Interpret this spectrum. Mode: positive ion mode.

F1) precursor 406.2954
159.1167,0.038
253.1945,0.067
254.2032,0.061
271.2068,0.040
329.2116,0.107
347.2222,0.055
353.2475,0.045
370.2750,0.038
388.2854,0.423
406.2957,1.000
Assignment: Tentative composition C24H40NO4+. It comes off at 4.0 min.
Assigned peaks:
  159.1167: C12H15+
  254.2032: C19H26+•
  271.2068: C19H27O+
  329.2116: C21H29O3+ (loss of C3H11NO)
  347.2222: C21H31O4+ (loss of C3H9N)
  353.2475: C24H33O2+ (loss of 2 H2O + NH3)
  370.2750: C24H36NO2+ (loss of 2 H2O)
  388.2854: C24H38NO3+ (loss of H2O)
  406.2957: C24H40NO4+ precursor

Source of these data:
Species: Mus musculus
Instrument: Q Exactive
Method: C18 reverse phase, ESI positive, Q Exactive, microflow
Material: feces
Health: healthy
Treatment: iron-deficient diet
Diet phase: returned to normal diet
Extract: methanol-water (4:1)
Time: day 75
Study: 09182020 Mouse diet study microflow
